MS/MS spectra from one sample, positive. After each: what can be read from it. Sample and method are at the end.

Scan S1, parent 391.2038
98.0955 6% C6H12N+, 116.0698 18% C5H10NO2+, 128.1059 10% C7H14NO+, 129.1022 7% C6H13N2O+, 164.1057 19% C10H14NO+, 188.0716 14% C11H10NO2+, 194.1164 7% C11H16NO2+, 212.1277 21% C11H18NO3+, 229.1536 8% C11H21N2O3+, 230.1390 100% C11H20NO4+, 231.1425 12%, 242.1031 7%, 248.1485 8% C11H22NO5+, 307.1649 37% C16H23N2O4+ loss of CH8O4, 309.1809 10% C16H25N2O4+ loss of CH6O4, 355.1871 29% C17H27N2O6+ loss of 2 H2O, 356.1891 7%, 373.1983 11% C17H29N2O7+ loss of H2O
-> Likely formula C17H30N2O8 ([M+H]+, ion C17H31N2O8+). (p = 0.92). Elutes at 1.7 min.
Structure candidates for C17H30N2O8 [M+H]+, most likely first: CC(C)CC(NCC(=O)C(O)C(O)C(O)CO)C(=O)N1CCCC1C(=O)O (in silico): 17%; CCC(C)C(NCC(=O)C(O)C(O)C(O)CO)C(=O)N1CCCC1C(=O)O (in silico): 3%; other: 80%

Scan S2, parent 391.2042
98.0954 6% C6H12N+, 116.0695 22% C5H10NO2+, 128.1058 8% C7H14NO+, 129.1022 8% C6H13N2O+, 149.0222 7% C8H5O3+, 164.1073 15% C10H14NO+, 194.1173 6% C11H16NO2+, 212.1283 18% C11H18NO3+, 229.1560 9%, 230.1382 100% C11H20NO4+, 231.1422 15%, 242.1028 7% C11H16NO5+, 248.1493 10% C11H22NO5+, 307.1650 32% C16H23N2O4+ loss of CH8O4, 309.1808 7% C16H25N2O4+ loss of CH6O4, 355.1863 35% C17H27N2O6+ loss of 2 H2O, 356.1897 6%, 373.1959 12% C17H29N2O7+ loss of H2O
-> Likely formula C17H30N2O8 ([M+H]+, ion C17H31N2O8+). (p = 0.93). Elutes at 1.8 min.
Structure candidates for C17H30N2O8 [M+H]+, most likely first: CC(C)CC(NCC(=O)C(O)C(O)C(O)CO)C(=O)N1CCCC1C(=O)O (in silico): 17%; CCC(C)C(NCC(=O)C(O)C(O)C(O)CO)C(=O)N1CCCC1C(=O)O (in silico): 3%; other: 80%

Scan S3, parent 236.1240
103.0527 19% C8H7+, 105.0691 6% C8H9+, 107.0482 6% C7H7O+, 118.0644 22% C8H8N+, 119.0720 100%, 120.0788 19% C8H10N+, 130.0648 3%, 131.0836 4%, 157.0880 4%, 172.1120 13% C12H14N+ loss of CH2O2 + H2O, 190.1222 43%, 191.1259 6%
-> Likely formula C13H17NO3 ([M+H]+, ion C13H18NO3+). Likely class: Carboxylic acids and derivatives. (p = 0.92). Elutes at 1.8 min.
Structure candidates for C13H17NO3 [M+H]+, most likely first: CC(=O)C(C)NC(Cc1ccccc1)C(=O)O (in silico): 19%; other: 81%

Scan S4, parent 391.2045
98.0948 6% C6H12N+, 116.0697 17% C5H10NO2+, 128.1066 7% C7H14NO+, 164.1070 14% C10H14NO+, 188.0706 5% C11H10NO2+, 194.1179 4% C11H16NO2+, 212.1278 17% C11H18NO3+, 229.1551 10% C11H21N2O3+, 230.1385 100% C11H20NO4+, 231.1420 9%, 248.1502 6%, 307.1652 27% C16H23N2O4+ loss of CH8O4, 308.1677 5%, 309.1812 6% C16H25N2O4+ loss of CH6O4, 337.1769 4%, 355.1868 29% C17H27N2O6+ loss of 2 H2O, 356.1924 6%, 373.1964 10% C17H29N2O7+ loss of H2O
-> Likely formula C17H30N2O8 ([M+H]+, ion C17H31N2O8+). Likely class: Carboxylic acids and derivatives. (p = 0.93). Elutes at 1.9 min.
Structure candidates for C17H30N2O8 [M+H]+, most likely first: CC(C)CC(NCC(=O)C(O)C(O)C(O)CO)C(=O)N1CCCC1C(=O)O (in silico): 17%; CCC(C)C(NCC(=O)C(O)C(O)C(O)CO)C(=O)N1CCCC1C(=O)O (in silico): 3%; other: 80%

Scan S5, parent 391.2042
98.0956 5% C6H12N+, 116.0695 20% C5H10NO2+, 128.1055 6% C7H14NO+, 149.0236 4%, 164.1063 12% C10H14NO+, 194.1176 4% C11H16NO2+, 212.1282 21% C11H18NO3+, 216.1238 4% C10H18NO4+, 229.1542 10% C11H21N2O3+, 230.1383 100% C11H20NO4+, 231.1420 14%, 248.1488 6% C11H22NO5+, 307.1649 31% C16H23N2O4+ loss of CH8O4, 308.1690 5%, 309.1794 7% C16H25N2O4+ loss of CH6O4, 355.1859 35% C17H27N2O6+ loss of 2 H2O, 356.1895 8%, 373.1956 11% C17H29N2O7+ loss of H2O
-> Likely formula C17H30N2O8 ([M+H]+, ion C17H31N2O8+). Likely class: Carboxylic acids and derivatives. (p = 0.93). Elutes at 1.9 min.
Structure candidates for C17H30N2O8 [M+H]+, most likely first: CC(C)CC(NCC(=O)C(O)C(O)C(O)CO)C(=O)N1CCCC1C(=O)O (in silico): 17%; CCC(C)C(NCC(=O)C(O)C(O)C(O)CO)C(=O)N1CCCC1C(=O)O (in silico): 3%; other: 80%

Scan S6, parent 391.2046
98.0957 5% C6H12N+, 116.0695 17% C5H10NO2+, 128.1065 6% C7H14NO+, 149.0222 5% C8H5O3+, 164.1073 11% C10H14NO+, 212.1279 15% C11H18NO3+, 229.1551 10% C11H21N2O3+, 230.1385 100% C11H20NO4+, 231.1417 13%, 242.1027 5% C11H16NO5+, 248.1490 8% C11H22NO5+, 307.1653 33% C16H23N2O4+ loss of CH8O4, 308.1678 6%, 309.1807 7% C16H25N2O4+ loss of CH6O4, 355.1868 37% C17H27N2O6+ loss of 2 H2O, 356.1892 8%, 373.1971 12% C17H29N2O7+ loss of H2O, 391.2075 4% C17H31N2O8+ precursor
-> Likely formula C17H30N2O8 ([M+H]+, ion C17H31N2O8+). (p = 0.93). Elutes at 1.9 min.
Structure candidates for C17H30N2O8 [M+H]+, most likely first: CC(C)CC(NCC(=O)C(O)C(O)C(O)CO)C(=O)N1CCCC1C(=O)O (in silico): 17%; CCC(C)C(NCC(=O)C(O)C(O)C(O)CO)C(=O)N1CCCC1C(=O)O (in silico): 3%; other: 80%

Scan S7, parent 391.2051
98.0947 6% C6H12N+, 116.0697 20% C5H10NO2+, 128.1064 7% C7H14NO+, 164.1072 11% C10H14NO+, 194.1176 4% C11H16NO2+, 212.1275 16% C11H18NO3+, 229.1542 13% C11H21N2O3+, 230.1385 100% C11H20NO4+, 231.1419 10%, 242.1010 4%, 248.1501 8%, 307.1650 30% C16H23N2O4+ loss of CH8O4, 308.1678 8%, 309.1823 5% C16H25N2O4+ loss of CH6O4, 337.1746 5% C17H25N2O5+ loss of 3 H2O, 355.1861 41% C17H27N2O6+ loss of 2 H2O, 356.1901 7%, 373.1977 12% C17H29N2O7+ loss of H2O
-> Likely formula C17H30N2O8 ([M+H]+, ion C17H31N2O8+). Likely class: Carboxylic acids and derivatives. (p = 0.93). Elutes at 2.0 min.
Structure candidates for C17H30N2O8 [M+H]+, most likely first: CC(C)CC(NCC(=O)C(O)C(O)C(O)CO)C(=O)N1CCCC1C(=O)O (in silico): 17%; CCC(C)C(NCC(=O)C(O)C(O)C(O)CO)C(=O)N1CCCC1C(=O)O (in silico): 3%; other: 80%

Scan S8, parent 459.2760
98.0589 7%, 126.0549 9%, 129.1016 8%, 133.0849 100%, 134.0883 8%, 177.1116 28%, 195.1143 6% C15H15+, 201.1235 5%, 215.1395 4% C15H19O+, 221.1370 5%, 229.1197 6% C15H17O2+, 229.1539 25%, 230.1573 7%, 247.1089 5%, 263.1390 19%, 360.1917 10%, 361.1967 5%, 457.2455 5%
-> The ion is C20H43O11+. This ion alone may not settle the call. (p = 0.91). Elutes at 4.6 min.

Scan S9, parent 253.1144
106.0636 6% C7H8N+, 120.0789 17% C8H10N+, 133.0755 16%, 134.9558 8%, 145.0748 7% C9H9N2+, 146.0834 18%, 147.0911 100% C9H11N2+, 161.1068 81% C10H13N2+ loss of C2H4O4, 162.1123 12%, 165.1012 17% C9H13N2O+ loss of C3H4O3, 175.0857 8%, 189.1017 15% C11H13N2O+ loss of CH2O2 + H2O, 193.0967 14% C10H13N2O2+ loss of C2H4O2, 207.1122 50% C11H15N2O2+ loss of CH2O2, 208.1151 7%, 217.0969 11% C12H13N2O2+ loss of 2 H2O, 235.1076 84% C12H15N2O3+ loss of H2O, 236.1108 16%
-> Likely formula C12H16N2O4 ([M+H]+, ion C12H17N2O4+). Likely class: Diazines. (p = 0.98). Elutes at 4.7 min.
Structure candidates for C12H16N2O4 [M+H]+, most likely first: 3-ethyl-2,5-pyrazinedipropanoic acid, CCc1nc(CCC(=O)O)cnc1CCC(=O)O: 43%; Cc1nc(CCC(=O)O)c(C)nc1CCC(=O)O: 11%; O=C(O)CCCc1cnc(CCCC(=O)O)cn1 (in silico): 3%; other: 43%

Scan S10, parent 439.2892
98.0591 14% C5H8NO+, 116.0700 24% C5H10NO2+, 120.0800 23% C8H10N+, 126.0557 12% C6H8NO2+, 129.1013 24% C6H13N2O+, 166.0866 8%, 183.1489 50% C10H19N2O+, 184.1522 9%, 185.1640 11% C10H21N2O+, 187.1449 18%, 211.1443 42% C11H19N2O2+, 212.1477 7%, 213.1584 17% C11H21N2O2+, 227.1770 9% C17H23+, 229.1544 100% C11H21N2O3+, 230.1586 8%, 326.2070 70%, 439.2919 7% C22H39N4O5+ precursor
-> Likely formula C22H38N4O5 ([M+H]+, ion C22H39N4O5+). Likely class: Polypeptides. (p = 0.94). Elutes at 5.1 min.
Structure candidates for C22H38N4O5 [M+H]+, most likely first: CCC(C)C(N)C(=O)N1CCCC1C(=O)NC(CC(C)C)C(=O)N1CCCC1C(=O)O (in silico): 7%; CC(C)CC(N)C(=O)N1CCCC1C(=O)NC(CC(C)C)C(=O)N1CCCC1C(=O)O (in silico): 6%; CCC(C)C(NC(=O)C1CCCN1C(=O)C(N)CC(C)C)C(=O)N1CCCC1C(=O)O (in silico): 4%; other: 83%

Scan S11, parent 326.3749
184.2063 3% C12H26N+, 186.2215 26% C12H28N+, 187.2239 3%, 326.3776 100% C22H48N+ precursor
-> Didecyl-dimethylammonium, CCCCCCCCCC[N+](C)(C)CCCCCCCCCC or a close isomer (C22H48N, [M]+). Likely class: Organonitrogen compounds. (p = 0.96). Elutes at 11.0 min.
Structure candidates for C22H48N [M]+, most likely first: Didecyl-dimethylammonium, CCCCCCCCCC[N+](C)(C)CCCCCCCCCC: 96%; other: 4%

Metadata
Organism: Photorhabdus or Xenorhabdus
Instrument: impact
Preparation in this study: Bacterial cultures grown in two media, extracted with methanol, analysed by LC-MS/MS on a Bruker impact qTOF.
This injection: extract: methanol; material: bacterial culture extract; method: Bruker impact qTOF LC-MS/MS
Title: PhotoXeno Thai screen
Tags: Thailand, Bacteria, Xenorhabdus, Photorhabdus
